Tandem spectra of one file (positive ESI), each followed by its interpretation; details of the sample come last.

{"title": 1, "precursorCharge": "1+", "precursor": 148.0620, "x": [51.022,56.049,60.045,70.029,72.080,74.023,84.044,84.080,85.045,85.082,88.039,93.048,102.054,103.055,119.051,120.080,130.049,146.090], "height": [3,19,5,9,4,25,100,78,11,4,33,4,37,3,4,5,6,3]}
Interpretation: glutamic acid, NC(CCC(=O)O)C(=O)O; C5H9NO4, [M+H]+. No standard was run. RT = 0.9 min.
Chance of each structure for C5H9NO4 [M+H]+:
  glutamic acid, NC(CCC(=O)O)C(=O)O (0.90)
  other (0.10)
Peak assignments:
  56.049 C3H6N+
  60.045 C2H6NO+
  70.029 C3H4NO+
  74.023 C2H4NO2+
  84.044 C4H6NO+
  88.039 C3H6NO2+
  102.054 C4H8NO2+
  130.049 C5H8NO3+

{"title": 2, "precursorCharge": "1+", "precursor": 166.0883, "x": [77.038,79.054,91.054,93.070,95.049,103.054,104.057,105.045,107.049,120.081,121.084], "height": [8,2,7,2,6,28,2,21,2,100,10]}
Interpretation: Phenylalanine, NC(Cc1ccccc1)C(=O)O; C9H11NO2, [M+H]+. No standard was run. RT = 1.1 min.
Chance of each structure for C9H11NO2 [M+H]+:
  Phenylalanine, NC(Cc1ccccc1)C(=O)O (0.94)
  other (0.06)
Peak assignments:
  77.038 C6H5+ phenyl
  91.054 C7H7+ benzyl/tropylium
  95.049 C6H7O+
  103.054 C8H7+
  120.081 C8H10N+ phenylalanine immonium

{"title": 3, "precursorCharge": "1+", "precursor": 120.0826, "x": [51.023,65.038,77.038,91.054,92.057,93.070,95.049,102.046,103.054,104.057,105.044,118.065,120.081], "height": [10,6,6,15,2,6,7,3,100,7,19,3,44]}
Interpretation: Composition C8H10N+; not identified further. RT = 1.1 min.
Peak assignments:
  51.023 C4H3+
  65.038 C5H5+
  77.038 C6H5+
  91.054 C7H7+
  93.070 C7H9+
  103.054 C8H7+
  120.081 C8H10N+ (precursor)

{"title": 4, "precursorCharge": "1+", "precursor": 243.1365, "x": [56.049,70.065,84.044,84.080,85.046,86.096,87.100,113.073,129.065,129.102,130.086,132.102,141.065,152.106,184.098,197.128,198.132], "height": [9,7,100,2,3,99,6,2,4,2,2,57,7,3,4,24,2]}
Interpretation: Level 3: related to the [M+H]+ ion of Pyroglutamylvaline, CC(C)C(NC(=O)C1CCC(=O)N1)C(=O)O, with +CH2 (+14.0157 Da). Formula C11H18N2O4, [M+H]+. Reads as one more CH2 (methylated form or homolog). The link is tentative. RT = 1.7 min.
Peak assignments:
  56.049 C3H6N+
  70.065 C4H8N+
  84.044 C4H6NO+
  84.080 C5H10N+
  86.096 C5H12N+
  129.065 C5H9N2O2+
  130.086 C6H12NO2+
  132.102 C6H14NO2+
  152.106 C9H14NO+
  197.128 C10H17N2O2+

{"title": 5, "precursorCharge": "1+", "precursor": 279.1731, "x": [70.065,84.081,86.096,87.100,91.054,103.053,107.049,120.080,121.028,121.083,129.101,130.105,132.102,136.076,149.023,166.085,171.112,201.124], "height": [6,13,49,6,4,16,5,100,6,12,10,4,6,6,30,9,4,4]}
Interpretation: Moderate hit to H-Leu-Phe-OH, CC(C)CC(N)C(=O)NC(Cc1ccccc1)C(=O)O; C15H22N2O3 as [M+H]+. The formula is firmer than the structure. Ambiguous: Phenylalanylisoleucine (CCC(C)C(NC(=O)C(N)Cc1ccccc1)C(=O)O) fits too. RT = 1.9 min.
Peak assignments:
  70.065 C4H8N+
  84.081 C5H10N+
  86.096 C5H12N+
  120.080 C8H10N+
  129.101 C6H13N2O+
  132.102 C6H14NO2+
  136.076 C8H10NO+
  149.023 C8H5O3+
  166.085 C9H12NO2+

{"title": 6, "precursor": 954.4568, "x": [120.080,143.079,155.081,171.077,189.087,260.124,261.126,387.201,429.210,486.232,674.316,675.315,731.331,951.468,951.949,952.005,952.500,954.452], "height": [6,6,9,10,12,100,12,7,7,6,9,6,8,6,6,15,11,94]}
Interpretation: No confident match or formula. RT = 2.0 min

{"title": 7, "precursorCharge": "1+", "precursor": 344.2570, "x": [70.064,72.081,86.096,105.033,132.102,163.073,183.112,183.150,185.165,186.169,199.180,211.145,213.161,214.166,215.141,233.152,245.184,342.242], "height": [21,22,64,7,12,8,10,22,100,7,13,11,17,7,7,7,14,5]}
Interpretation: Ion C17H34N3O4+, likely [M+H]+ of C17H33N3O4; structure open. RT = 2.1 min.
Peak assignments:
  70.064 C4H8N+
  72.081 C4H10N+
  86.096 C5H12N+
  105.033 C7H5O+
  132.102 C6H14NO2+
  183.112 C9H15N2O2+
  185.165 C10H21N2O+
  199.180 C11H23N2O+
  211.145 C11H19N2O2+
  233.152 C15H21O2+
  245.184 C12H25N2O3+

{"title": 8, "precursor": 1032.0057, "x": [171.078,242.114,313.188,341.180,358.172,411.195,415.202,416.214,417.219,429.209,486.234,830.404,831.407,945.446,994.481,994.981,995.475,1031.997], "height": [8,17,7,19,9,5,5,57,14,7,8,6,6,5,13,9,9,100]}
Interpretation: Unknown. RT = 2.2 min

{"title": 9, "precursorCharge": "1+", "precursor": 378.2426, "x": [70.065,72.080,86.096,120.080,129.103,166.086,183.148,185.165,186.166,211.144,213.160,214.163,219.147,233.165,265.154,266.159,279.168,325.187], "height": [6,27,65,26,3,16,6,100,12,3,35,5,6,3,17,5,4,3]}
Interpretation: Ion C20H32N3O4+, likely [M+H]+ of C20H31N3O4; structure open. Class: Polypeptides. RT = 2.6 min.
Chance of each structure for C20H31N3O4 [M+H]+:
  Ile-Val-Phe, CCC(C)C(N)C(=O)NC(C(=O)NC(Cc1ccccc1)C(=O)O)C(C)C (0.44)
  Leu-Val-Phe, CC(C)CC(N)C(=O)NC(C(=O)NC(Cc1ccccc1)C(=O)O)C(C)C (0.04)
  Val-Ile-Phe, CCC(C)C(NC(=O)C(N)C(C)C)C(=O)NC(Cc1ccccc1)C(=O)O (0.03)
  other (0.49)
Peak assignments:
  70.065 C4H8N+
  72.080 C4H10N+
  86.096 C5H12N+
  120.080 C8H10N+
  166.086 C9H12NO2+
  183.148 C10H19N2O+
  185.165 C10H21N2O+
  213.160 C11H21N2O2+
  219.147 C13H19N2O+
  265.154 C14H21N2O3+
  279.168 C15H23N2O3+

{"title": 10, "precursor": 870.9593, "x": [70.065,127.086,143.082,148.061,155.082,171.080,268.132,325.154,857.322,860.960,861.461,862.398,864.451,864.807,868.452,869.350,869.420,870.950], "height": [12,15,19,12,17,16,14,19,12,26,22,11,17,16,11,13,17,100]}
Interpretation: Unknown. RT = 3.6 min

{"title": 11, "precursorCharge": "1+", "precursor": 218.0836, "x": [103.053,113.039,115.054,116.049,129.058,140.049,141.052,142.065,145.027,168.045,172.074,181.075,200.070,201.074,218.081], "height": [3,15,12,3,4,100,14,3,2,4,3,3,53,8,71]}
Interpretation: Ion C12H12NO3+, likely [M+H]+ of C12H11NO3; structure open. RT = 3.6 min.
Peak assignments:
  113.039 C9H5+
  115.054 C9H7+
  140.049 C10H6N+
  168.045 C11H6NO+
  200.070 C12H10NO2+
  218.081 C12H12NO3+ (precursor)

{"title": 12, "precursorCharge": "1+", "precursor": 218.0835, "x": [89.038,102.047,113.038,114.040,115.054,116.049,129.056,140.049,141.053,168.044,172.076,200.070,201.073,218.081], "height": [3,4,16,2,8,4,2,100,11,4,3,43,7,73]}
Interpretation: Ion C12H12NO3+, likely [M+H]+ of C12H11NO3; structure open. RT = 3.6 min.
Peak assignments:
  113.038 C9H5+
  115.054 C9H7+
  140.049 C10H6N+
  200.070 C12H10NO2+
  218.081 C12H12NO3+ (precursor)

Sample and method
Mass spectrometer: Xevo G2 Q-Tof
This injection: run type: medium control
Dataset: Stachybotrys at
